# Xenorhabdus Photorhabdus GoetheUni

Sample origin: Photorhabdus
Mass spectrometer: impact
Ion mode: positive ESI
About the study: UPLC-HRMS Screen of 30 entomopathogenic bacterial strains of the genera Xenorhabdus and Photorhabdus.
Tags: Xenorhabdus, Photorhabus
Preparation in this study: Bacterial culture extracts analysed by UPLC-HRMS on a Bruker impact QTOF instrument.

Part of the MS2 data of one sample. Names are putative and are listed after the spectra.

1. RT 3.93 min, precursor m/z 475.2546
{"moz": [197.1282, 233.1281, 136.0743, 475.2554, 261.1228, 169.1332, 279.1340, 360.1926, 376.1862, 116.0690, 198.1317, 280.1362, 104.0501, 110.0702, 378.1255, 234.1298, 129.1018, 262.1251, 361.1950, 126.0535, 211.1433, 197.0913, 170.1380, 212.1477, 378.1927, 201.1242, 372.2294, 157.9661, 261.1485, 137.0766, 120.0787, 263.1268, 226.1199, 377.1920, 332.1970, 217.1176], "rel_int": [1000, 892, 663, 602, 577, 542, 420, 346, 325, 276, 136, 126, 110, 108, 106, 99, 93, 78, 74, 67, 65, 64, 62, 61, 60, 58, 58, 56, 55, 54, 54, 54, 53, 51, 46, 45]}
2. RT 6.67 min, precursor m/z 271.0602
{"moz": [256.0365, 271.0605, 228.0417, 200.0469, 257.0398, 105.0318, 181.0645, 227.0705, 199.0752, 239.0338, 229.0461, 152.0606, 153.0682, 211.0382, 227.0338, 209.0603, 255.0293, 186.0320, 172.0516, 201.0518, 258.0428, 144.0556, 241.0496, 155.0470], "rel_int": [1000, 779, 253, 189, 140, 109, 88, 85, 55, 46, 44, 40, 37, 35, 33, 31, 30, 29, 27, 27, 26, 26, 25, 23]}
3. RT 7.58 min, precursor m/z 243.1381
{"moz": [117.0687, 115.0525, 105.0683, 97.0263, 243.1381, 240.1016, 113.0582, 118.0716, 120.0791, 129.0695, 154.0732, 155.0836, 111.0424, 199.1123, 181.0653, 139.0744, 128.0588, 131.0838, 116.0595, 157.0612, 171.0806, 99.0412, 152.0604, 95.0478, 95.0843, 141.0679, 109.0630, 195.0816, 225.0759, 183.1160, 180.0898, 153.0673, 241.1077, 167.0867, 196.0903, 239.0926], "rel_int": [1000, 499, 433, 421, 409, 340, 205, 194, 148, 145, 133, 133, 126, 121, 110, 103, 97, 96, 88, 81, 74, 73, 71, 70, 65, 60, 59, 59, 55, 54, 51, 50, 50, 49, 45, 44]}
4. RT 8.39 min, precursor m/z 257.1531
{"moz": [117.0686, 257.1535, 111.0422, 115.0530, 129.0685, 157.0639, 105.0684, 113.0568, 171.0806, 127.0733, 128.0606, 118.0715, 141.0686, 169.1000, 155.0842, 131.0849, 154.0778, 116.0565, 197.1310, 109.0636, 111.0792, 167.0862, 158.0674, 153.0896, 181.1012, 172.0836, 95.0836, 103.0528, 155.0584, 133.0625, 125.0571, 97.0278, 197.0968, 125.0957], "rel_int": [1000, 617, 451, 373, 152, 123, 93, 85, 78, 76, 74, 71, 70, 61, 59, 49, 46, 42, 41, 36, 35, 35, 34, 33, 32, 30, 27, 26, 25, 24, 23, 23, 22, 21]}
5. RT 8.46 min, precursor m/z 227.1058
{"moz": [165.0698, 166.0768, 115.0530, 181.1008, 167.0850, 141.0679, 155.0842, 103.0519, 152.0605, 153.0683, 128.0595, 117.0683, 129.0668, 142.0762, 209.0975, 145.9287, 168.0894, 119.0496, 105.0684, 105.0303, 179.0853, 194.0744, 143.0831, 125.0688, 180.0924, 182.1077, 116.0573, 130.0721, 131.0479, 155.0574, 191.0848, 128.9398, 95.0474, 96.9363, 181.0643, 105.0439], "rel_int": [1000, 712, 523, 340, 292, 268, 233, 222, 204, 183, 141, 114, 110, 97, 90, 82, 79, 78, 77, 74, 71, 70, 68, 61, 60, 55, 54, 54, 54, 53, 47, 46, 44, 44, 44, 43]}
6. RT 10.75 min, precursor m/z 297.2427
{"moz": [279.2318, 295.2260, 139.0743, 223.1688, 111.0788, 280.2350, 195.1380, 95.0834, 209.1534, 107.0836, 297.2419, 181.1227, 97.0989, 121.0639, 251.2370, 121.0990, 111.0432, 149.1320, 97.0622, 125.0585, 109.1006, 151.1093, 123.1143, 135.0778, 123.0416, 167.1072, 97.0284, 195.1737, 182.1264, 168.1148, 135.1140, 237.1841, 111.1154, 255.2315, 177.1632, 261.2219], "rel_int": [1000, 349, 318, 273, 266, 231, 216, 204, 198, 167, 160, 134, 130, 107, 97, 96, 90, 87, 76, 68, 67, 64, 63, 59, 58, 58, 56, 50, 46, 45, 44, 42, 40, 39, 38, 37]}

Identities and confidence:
1 (475.2546): Ion C24H35N4O6+, likely [M+H]+ of C24H34N4O6; structure open.
Peaks:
  475.2554: precursor
  226.1199: C15H16NO+
  217.1176: C9H17N2O4+
  211.1433: C11H19N2O2+
  197.1282: C10H17N2O2+
  197.0913: C9H13N2O3+
  169.1332: C9H17N2O+
  136.0743: C8H10NO+
  129.1018: C6H13N2O+
  126.0535: C6H8NO2+
  120.0787: C8H10N+
  116.0690: C5H10NO2+
  110.0702: C5H8N3+
  104.0501: C7H6N+
Possible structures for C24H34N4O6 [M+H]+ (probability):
  0.23 CC(C)C(N)C(=O)N1CCCC1C(=O)NC(Cc1ccc(O)cc1)C(=O)N1CCCC1C(=O)O (in silico)
  0.77 none of these
2 (271.0602): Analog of 2-Hydroxy-1-methoxy anthraquinone (COc1c(O)ccc2c1C(=O)c1ccccc1C2=O); mass difference +15.9949, +O. Likely C15H10O5, observed as [M+H]+. Probably an extra oxygen (hydroxylated or oxidized form); the site is not known. Treat the relationship as a lead only.
Peaks:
  271.0605: precursor
  241.0496: C14H9O4+ (CH2O lost)
  227.0705: C14H11O3+ (CO2 lost)
  227.0338: C13H7O4+ (C2H4O lost)
  211.0382: C13H7O3+ (C2H4O2 lost)
  181.0645: C13H9O+ (C2H2O4 lost)
  155.0470: C11H7O+
  153.0682: C12H9+
  105.0318: C7H5O+
3 (243.1381): Formula only (level 4): ion C16H19O2+; adduct uncertain.
Peaks:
  243.1381: precursor
  183.1160: C14H15+ (C2H4O2 lost)
  171.0806: C12H11O+ (C4H8O lost)
  155.0836: C12H11+ (C4H8O2 lost)
  153.0673: C12H9+ (C4H10O2 lost)
  141.0679: C11H9+
  139.0744: C8H11O2+
  131.0838: C10H11+
  129.0695: C10H9+
  117.0687: C9H9+
  115.0525: C9H7+
  113.0582: C6H9O2+
  111.0424: C6H7O2+
  109.0630: C7H9O+
  105.0683: C8H9+
  97.0263: C5H5O2+
  95.0843: C7H11+
  95.0478: C6H7O+
4 (257.1531): Tentative composition C17H21O2+. Another ion of the same compound would help confirm this.
Peaks:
  257.1535: precursor
  197.1310: C15H17+ (C2H4O2 lost)
  171.0806: C12H11O+ (C5H10O lost)
  169.1000: C13H13+ (C4H8O2 lost)
  157.0639: C11H9O+
  155.0842: C12H11+
  141.0686: C11H9+
  131.0849: C10H11+
  129.0685: C10H9+
  127.0733: C7H11O2+
  117.0686: C9H9+
  115.0530: C9H7+
  111.0422: C6H7O2+
  105.0684: C8H9+
5 (227.1058): Ion formula C15H15O2+; adduct and structure open.
Peaks:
  191.0848: C15H11+ (2 H2O lost)
  181.1008: C14H13+ (CH2O2 lost)
  181.0643: C13H9O+ (C2H6O lost)
  179.0853: C14H11+ (CH4O2 lost)
  167.0850: C13H11+ (C2H4O2 lost)
  165.0698: C13H9+ (C2H6O2 lost)
  155.0842: C12H11+ (C3H4O2 lost)
  153.0683: C12H9+ (C3H6O2 lost)
  143.0831: C11H11+ (C4H4O2 lost)
  141.0679: C11H9+ (C4H6O2 lost)
  131.0479: C9H7O+ (C6H8O lost)
  129.0668: C10H9+ (C5H6O2 lost)
  119.0496: C8H7O+
  117.0683: C9H9+
  115.0530: C9H7+
  105.0684: C8H9+
  103.0519: C8H7+
  95.0474: C6H7O+
6 (297.2427): Ion formula C18H33O3+; adduct and structure open.
Peaks:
  297.2419: precursor
  279.2318: C18H31O2+ (H2O lost)
  251.2370: C17H31O+ (CH2O2 lost)
  237.1841: C15H25O2+ (C3H8O lost)
  223.1688: C14H23O2+ (C4H10O lost)
  209.1534: C13H21O2+ (C5H12O lost)
  195.1737: C13H23O+
  195.1380: C12H19O2+
  181.1227: C11H17O2+
  151.1093: C10H15O+
  149.1320: C11H17+
  139.0743: C8H11O2+
  135.1140: C10H15+
  135.0778: C9H11O+
  125.0585: C7H9O2+
  123.1143: C9H15+
  123.0416: C7H7O2+
  121.0990: C9H13+
  121.0639: C8H9O+
  111.0788: C7H11O+
  111.0432: C6H7O2+
  109.1006: C8H13+
  107.0836: C8H11+
  97.0989: C7H13+
  97.0622: C6H9O+
  97.0284: C5H5O2+
  95.0834: C7H11+
